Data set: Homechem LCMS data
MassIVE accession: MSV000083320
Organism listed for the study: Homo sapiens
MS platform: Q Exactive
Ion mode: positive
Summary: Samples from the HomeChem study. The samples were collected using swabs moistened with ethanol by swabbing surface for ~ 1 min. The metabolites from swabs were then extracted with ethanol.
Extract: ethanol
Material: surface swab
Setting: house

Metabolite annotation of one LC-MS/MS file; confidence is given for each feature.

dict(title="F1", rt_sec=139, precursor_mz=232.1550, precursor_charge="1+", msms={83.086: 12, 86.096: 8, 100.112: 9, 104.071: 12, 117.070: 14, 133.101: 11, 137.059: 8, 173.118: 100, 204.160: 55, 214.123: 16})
Ion formula C11H22NO4+; adduct and structure open. (p = 0.94).
Annotated peaks: 83.086 C6H11+; 86.096 C5H12N+; 100.112 C6H14N+; 104.071 C4H10NO2+; 117.070 C9H9+; 133.101 C10H13+ loss of CH9NO4; 137.059 C8H9O2+ loss of C3H13NO2; 173.118 C9H17O3+ loss of C2H5NO; 204.160 C10H22NO3+ loss of CO

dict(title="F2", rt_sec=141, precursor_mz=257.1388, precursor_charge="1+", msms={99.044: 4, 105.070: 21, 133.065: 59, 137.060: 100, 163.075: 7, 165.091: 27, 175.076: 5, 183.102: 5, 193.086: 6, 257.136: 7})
Likely formula C13H20O5 ([M+H]+, ion C13H21O5+). (p = 0.96).
Ranked candidates for C13H20O5 [M+H]+: 2-[4-(3-Hydroxypropyl)-2-methoxyphenoxy]-1,3-propanediol, COc1cc(CCCO)ccc1OC(CO)CO: 0.18; something else: 0.82
Annotated peaks: 99.044 C5H7O2+; 105.070 C8H9+; 133.065 C9H9O+; 137.060 C8H9O2+; 163.075 C10H11O2+ loss of C3H10O3; 165.091 C10H13O2+ loss of C3H8O3; 175.076 C11H11O2+ loss of C2H10O3; 183.102 C10H15O3+ loss of C3H6O2; 193.086 C11H13O3+ loss of C2H8O2; 257.136 precursor

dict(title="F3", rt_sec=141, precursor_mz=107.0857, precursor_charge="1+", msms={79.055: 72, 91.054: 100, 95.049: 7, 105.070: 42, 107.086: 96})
Ion formula C8H11+; adduct and structure open. (p = 1.00).
Annotated peaks: 79.055 C6H7+ loss of C2H4; 91.054 C7H7+ loss of CH4; 107.086 precursor

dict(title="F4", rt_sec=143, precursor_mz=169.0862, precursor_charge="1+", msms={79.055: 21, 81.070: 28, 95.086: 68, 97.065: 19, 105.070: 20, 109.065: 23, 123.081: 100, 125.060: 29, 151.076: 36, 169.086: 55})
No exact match. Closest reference: Terrein, CCCC1CC(=O)C(=O)C1=O ([M+H]+ 155.0703), shifted by +14.0157 (+CH2). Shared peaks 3, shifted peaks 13. That gives C9H12O3 ([M+H]+). The scaffold is a hypothesis.
Annotated peaks: 79.055 C6H7+ loss of C3H6O3; 81.070 C6H9+ loss of C3H4O3; 95.086 C7H11+ loss of C2H2O3; 97.065 C6H9O+ loss of C3H4O2; 105.070 C8H9+ loss of CH2O2 + H2O; 109.065 C7H9O+ loss of C2H4O2; 123.081 C8H11O+ loss of CH2O2; 125.060 C7H9O2+ loss of C2H4O; 151.076 C9H11O2+ loss of H2O; 169.086 precursor

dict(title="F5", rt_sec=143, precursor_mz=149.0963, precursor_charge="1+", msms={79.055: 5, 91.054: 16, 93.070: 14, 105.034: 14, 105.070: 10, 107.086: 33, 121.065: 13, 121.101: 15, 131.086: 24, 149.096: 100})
Ion formula C10H13O+; adduct and structure open. (p = 1.00).
Annotated peaks: 79.055 C6H7+ loss of C4H6O; 91.054 C7H7+ loss of C3H6O; 93.070 C7H9+ loss of C3H4O; 105.034 C7H5O+ loss of C3H8; 105.070 C8H9+ loss of C2H4O; 107.086 C8H11+ loss of C2H2O; 121.065 C8H9O+ loss of C2H4; 121.101 C9H13+ loss of CO; 131.086 C10H11+ loss of H2O; 149.096 precursor

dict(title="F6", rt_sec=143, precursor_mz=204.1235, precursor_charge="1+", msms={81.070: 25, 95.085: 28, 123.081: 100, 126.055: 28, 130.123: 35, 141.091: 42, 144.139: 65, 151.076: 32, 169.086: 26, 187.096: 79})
Ion formula C9H18NO4+; adduct and structure open. (p = 1.00).
Annotated peaks: 81.070 C6H9+; 95.085 C7H11+; 123.081 C8H11O+ loss of CH7NO3; 141.091 C8H13O2+ loss of CH5NO2; 151.076 C9H11O2+ loss of 2 H2O + NH3; 169.086 C9H13O3+ loss of H2O + NH3; 187.096 C9H15O4+ loss of NH3

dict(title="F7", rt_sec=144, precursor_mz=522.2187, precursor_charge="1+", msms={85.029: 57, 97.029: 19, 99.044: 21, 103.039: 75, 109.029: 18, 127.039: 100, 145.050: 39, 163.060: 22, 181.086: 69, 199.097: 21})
Likely formula C22H32O13 ([M+NH4]+, ion C22H36NO13+). (p = 0.99).
Annotated peaks: 85.029 C4H5O2+; 97.029 C5H5O2+; 99.044 C5H7O2+; 103.039 C4H7O3+; 109.029 C6H5O2+; 127.039 C6H7O3+; 145.050 C6H9O4+; 163.060 C6H11O5+; 181.086 C10H13O3+; 199.097 C10H15O4+

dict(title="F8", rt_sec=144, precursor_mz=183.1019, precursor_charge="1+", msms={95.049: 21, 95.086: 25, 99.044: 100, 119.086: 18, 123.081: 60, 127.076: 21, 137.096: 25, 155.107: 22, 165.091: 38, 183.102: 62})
Ion formula C10H15O3+; adduct and structure open. (p = 0.97).
Annotated peaks: 95.049 C6H7O+ loss of C4H8O2; 95.086 C7H11+ loss of C3H4O3; 99.044 C5H7O2+ loss of C5H8O; 119.086 C9H11+ loss of CH2O2 + H2O; 123.081 C8H11O+ loss of C2H4O2; 127.076 C7H11O2+ loss of C3H4O; 137.096 C9H13O+ loss of CH2O2; 155.107 C9H15O2+ loss of CO; 165.091 C10H13O2+ loss of H2O; 183.102 precursor
